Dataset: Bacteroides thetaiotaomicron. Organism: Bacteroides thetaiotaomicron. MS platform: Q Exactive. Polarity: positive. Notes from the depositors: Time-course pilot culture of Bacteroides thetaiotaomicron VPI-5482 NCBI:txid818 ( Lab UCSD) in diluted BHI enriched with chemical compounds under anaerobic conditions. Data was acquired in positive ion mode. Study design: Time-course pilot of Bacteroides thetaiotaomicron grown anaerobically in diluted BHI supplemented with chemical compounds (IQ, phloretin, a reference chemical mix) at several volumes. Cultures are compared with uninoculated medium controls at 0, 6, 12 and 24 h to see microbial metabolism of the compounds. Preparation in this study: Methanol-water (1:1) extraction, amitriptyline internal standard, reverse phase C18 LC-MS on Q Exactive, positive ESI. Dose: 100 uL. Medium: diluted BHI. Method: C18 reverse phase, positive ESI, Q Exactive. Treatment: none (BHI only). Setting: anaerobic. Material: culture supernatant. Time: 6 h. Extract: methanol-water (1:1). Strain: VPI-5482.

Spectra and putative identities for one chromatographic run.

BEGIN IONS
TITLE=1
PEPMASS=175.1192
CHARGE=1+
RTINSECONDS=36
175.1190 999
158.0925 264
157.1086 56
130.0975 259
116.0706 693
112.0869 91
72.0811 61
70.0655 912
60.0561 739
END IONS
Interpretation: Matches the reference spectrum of Arginine. Formula C6H14N4O2, ion [M+H]+, structure N=C(N)NCCCC(N)C(=O)O.
Peaks:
  70.0655: C4H8N+
  72.0811: C4H10N+
  112.0869: C5H10N3+
  116.0706: C5H10NO2+ (piece *CCCC(N)C(=O)O)
  130.0975: C5H12N3O+
  157.1086: C6H13N4O+
  158.0925: C6H12N3O2+
  175.1190: C6H15N4O2+ precursor

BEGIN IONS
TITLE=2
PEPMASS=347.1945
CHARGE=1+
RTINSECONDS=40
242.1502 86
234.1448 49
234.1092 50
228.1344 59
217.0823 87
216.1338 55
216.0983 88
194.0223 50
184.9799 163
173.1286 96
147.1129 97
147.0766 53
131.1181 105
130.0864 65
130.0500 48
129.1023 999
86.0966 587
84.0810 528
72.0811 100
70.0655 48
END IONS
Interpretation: C14H27N4O6+; most likely C14H26N4O6 as [M+H]+. No structure assigned. Estimated probability 1.00.
Peaks:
  70.0655: C4H8N+
  72.0811: C4H10N+
  84.0810: C5H10N+
  86.0966: C5H12N+
  129.1023: C6H13N2O+
  130.0500: C5H8NO3+
  130.0864: C6H12NO2+
  131.1181: C6H15N2O+
  147.0766: C5H11N2O3+
  147.1129: C6H15N2O2+
  173.1286: C8H17N2O2+
  216.0983: C8H14N3O4+
  216.1338: C9H18N3O3+
  217.0823: C8H13N2O5+
  228.1344: C10H18N3O3+
  234.1092: C8H16N3O5+
  234.1448: C9H20N3O4+
  242.1502: C11H20N3O3+

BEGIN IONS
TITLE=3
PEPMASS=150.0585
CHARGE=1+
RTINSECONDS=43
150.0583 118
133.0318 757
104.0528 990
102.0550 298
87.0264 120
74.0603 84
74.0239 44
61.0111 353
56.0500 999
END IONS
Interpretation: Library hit: Methionine; C5H11NO2S; [M+H]+; CSCCC(N)C(=O)O.
Peaks:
  56.0500: C3H6N+
  61.0111: C2H5S+
  74.0239: C2H4NO2+
  74.0603: C3H8NO+
  87.0264: C4H7S+
  102.0550: C4H8NO2+
  104.0528: C4H10NS+
  133.0318: C5H9O2S+
  150.0583: C5H12NO2S+ precursor

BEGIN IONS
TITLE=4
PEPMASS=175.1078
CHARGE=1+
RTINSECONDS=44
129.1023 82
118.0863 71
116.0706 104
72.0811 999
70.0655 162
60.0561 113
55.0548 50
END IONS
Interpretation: C7H15N2O3+; most likely C7H14N2O3 as [M+H]+. No structure assigned. Estimated probability 0.97.
Peaks:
  55.0548: C4H7+
  70.0655: C4H8N+
  72.0811: C4H10N+
  116.0706: C5H10NO2+
  118.0863: C5H12NO2+
  129.1023: C6H13N2O+
Candidates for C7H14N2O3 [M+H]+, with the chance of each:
  Gly-Val, CC(C)C(NC(=O)CN)C(=O)O (0.49)
  not listed (0.51)

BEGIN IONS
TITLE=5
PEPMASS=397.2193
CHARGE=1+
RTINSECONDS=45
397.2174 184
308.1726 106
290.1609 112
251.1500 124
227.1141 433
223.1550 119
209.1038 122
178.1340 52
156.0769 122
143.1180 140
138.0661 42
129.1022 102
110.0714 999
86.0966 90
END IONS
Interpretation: C17H29N6O5+; most likely C17H28N6O5 as [M+H]+. No structure assigned. Estimated probability 0.97.
Peaks:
  86.0966: C5H12N+
  110.0714: C5H8N3+
  129.1022: C6H13N2O+
  138.0661: C6H8N3O+
  143.1180: C7H15N2O+
  156.0769: C6H10N3O2+
  178.1340: C10H16N3+
  209.1038: C9H13N4O2+
  227.1141: C9H15N4O3+
  251.1500: C12H19N4O2+
  290.1609: C14H20N5O2+
  308.1726: C14H22N5O3+
  397.2174: C17H29N6O5+ precursor
Candidates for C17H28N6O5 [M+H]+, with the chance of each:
  CC(C)CC(NC(=O)CN)C(=O)NC(Cc1cnc[nH]1)C(=O)NC(C)C(=O)O (in silico) (0.12)
  CCC(C)C(NC(=O)CN)C(=O)NC(Cc1cnc[nH]1)C(=O)NC(C)C(=O)O (in silico) (0.10)
  not listed (0.78)
